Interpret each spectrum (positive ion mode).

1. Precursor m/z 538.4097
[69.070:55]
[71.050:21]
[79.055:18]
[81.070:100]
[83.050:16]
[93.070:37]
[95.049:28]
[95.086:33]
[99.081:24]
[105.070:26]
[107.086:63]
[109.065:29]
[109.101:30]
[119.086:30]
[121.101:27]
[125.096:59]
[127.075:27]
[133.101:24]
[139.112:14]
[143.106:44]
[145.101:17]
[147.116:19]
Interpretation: Best ion formula, uncertain: C31H56NO6+. Estimated probability 0.80. Elutes at 7.9 min.
Annotated peaks: m/z 69.070 C5H9+ | m/z 71.050 C4H7O+ | m/z 79.055 C6H7+ | m/z 81.070 C6H9+ | m/z 83.050 C5H7O+ | m/z 93.070 C7H9+ | m/z 95.049 C6H7O+ | m/z 95.086 C7H11+ | m/z 99.081 C6H11O+ | m/z 105.070 C8H9+ | m/z 107.086 C8H11+ | m/z 109.065 C7H9O+ | m/z 109.101 C8H13+ | m/z 119.086 C9H11+ | m/z 121.101 C9H13+ | m/z 125.096 C8H13O+ | m/z 127.075 C7H11O2+ | m/z 133.101 C10H13+ | m/z 139.112 C9H15O+ | m/z 143.106 C8H15O2+ | m/z 145.101 C11H13+ | m/z 147.116 C11H15+

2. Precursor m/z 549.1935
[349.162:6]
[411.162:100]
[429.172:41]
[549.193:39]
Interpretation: Ion C25H34NaO12+, likely [M+Na]+ of C25H34O12; structure open. Estimated probability 0.96. Elutes at 5.5 min.
Annotated peaks: m/z 349.162 C17H26NaO6+ | m/z 411.162 C18H28NaO9+ | m/z 429.172 C18H30NaO10+ | m/z 549.193 precursor

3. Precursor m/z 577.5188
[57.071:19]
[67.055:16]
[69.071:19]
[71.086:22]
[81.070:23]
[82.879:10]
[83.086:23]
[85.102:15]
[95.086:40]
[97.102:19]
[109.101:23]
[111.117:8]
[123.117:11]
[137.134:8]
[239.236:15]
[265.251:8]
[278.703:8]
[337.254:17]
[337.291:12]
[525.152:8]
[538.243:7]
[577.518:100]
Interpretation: Composition C37H69O4+; not identified further. Estimated probability 1.00. Elutes at 7.2 min.
Annotated peaks: m/z 57.071 C4H9+ | m/z 67.055 C5H7+ | m/z 69.071 C5H9+ | m/z 71.086 C5H11+ | m/z 81.070 C6H9+ | m/z 83.086 C6H11+ | m/z 85.102 C6H13+ | m/z 95.086 C7H11+ | m/z 97.102 C7H13+ | m/z 109.101 C8H13+ | m/z 111.117 C8H15+ | m/z 123.117 C9H15+ | m/z 577.518 precursor

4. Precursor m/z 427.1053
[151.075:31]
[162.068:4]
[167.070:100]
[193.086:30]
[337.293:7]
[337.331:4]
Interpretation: Ion C19H23O9S+, likely [M+H]+ of C19H22O9S; structure open. Estimated probability 0.98. Elutes at 7.0 min.
Annotated peaks: m/z 151.075 C9H11O2+ | m/z 167.070 C9H11O3+ | m/z 193.086 C11H13O3+
Ranked candidates for C19H22O9S [M+H]+: COc1cc(OC)c2c(c1)OC(c1ccc(OC)c(OC)c1)C(OS(=O)(=O)O)C2 (in silico): 0.18 | not listed: 0.82

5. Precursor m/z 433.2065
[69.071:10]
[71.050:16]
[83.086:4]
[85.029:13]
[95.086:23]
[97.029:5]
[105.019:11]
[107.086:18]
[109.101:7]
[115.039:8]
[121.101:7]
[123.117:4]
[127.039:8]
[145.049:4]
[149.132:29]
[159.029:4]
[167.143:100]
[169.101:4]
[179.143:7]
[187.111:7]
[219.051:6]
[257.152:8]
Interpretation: Ion C20H33O10+, likely [M+H]+ of C20H32O10; structure open. Estimated probability 0.82. Elutes at 5.7 min.
Annotated peaks: m/z 69.071 C5H9+ | m/z 71.050 C4H7O+ | m/z 83.086 C6H11+ | m/z 85.029 C4H5O2+ | m/z 95.086 C7H11+ | m/z 97.029 C5H5O2+ | m/z 105.019 C3H5O4+ | m/z 107.086 C8H11+ | m/z 109.101 C8H13+ | m/z 115.039 C5H7O3+ | m/z 121.101 C9H13+ | m/z 123.117 C9H15+ | m/z 127.039 C6H7O3+ | m/z 149.132 C11H17+ | m/z 167.143 C11H19O+ | m/z 179.143 C12H19O+ | m/z 187.111 C13H15O+ | m/z 219.051 C8H11O7+

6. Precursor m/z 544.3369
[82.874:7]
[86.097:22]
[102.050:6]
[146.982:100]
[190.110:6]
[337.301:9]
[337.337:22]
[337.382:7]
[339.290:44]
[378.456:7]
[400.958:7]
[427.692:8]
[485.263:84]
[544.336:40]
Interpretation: Ion C26H52NNaO7P+, likely [M+Na]+ of C26H52NO7P; structure open. Estimated probability 0.95. Elutes at 6.8 min.
Annotated peaks: m/z 86.097 C5H12N+ | m/z 146.982 C2H5NaO4P+ | m/z 337.382 C24H49+ | m/z 339.290 C21H39O3+ | m/z 485.263 C23H43NaO7P+ | m/z 544.336 precursor

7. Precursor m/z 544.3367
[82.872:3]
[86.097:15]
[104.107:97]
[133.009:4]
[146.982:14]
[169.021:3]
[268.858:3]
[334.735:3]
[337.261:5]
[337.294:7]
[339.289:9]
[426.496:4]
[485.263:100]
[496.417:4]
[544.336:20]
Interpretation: LPC 18:1, C26H52NO7P, [M+Na]+ (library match). Double-bond position and branching are not determined. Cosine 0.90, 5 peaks. Elutes at 7.4 min.
Annotated peaks: m/z 86.097 C5H12N+ | m/z 104.107 C5H14NO+ | m/z 146.982 C2H5NaO4P+ | m/z 339.289 C21H39O3+ | m/z 485.263 C23H43NaO7P+ | m/z 544.336 precursor

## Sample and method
Source: Cola nitida
Mass spectrometer: Orbitrap Fusion
Material: stem
Setting: botanical garden, adult live plants
Dataset: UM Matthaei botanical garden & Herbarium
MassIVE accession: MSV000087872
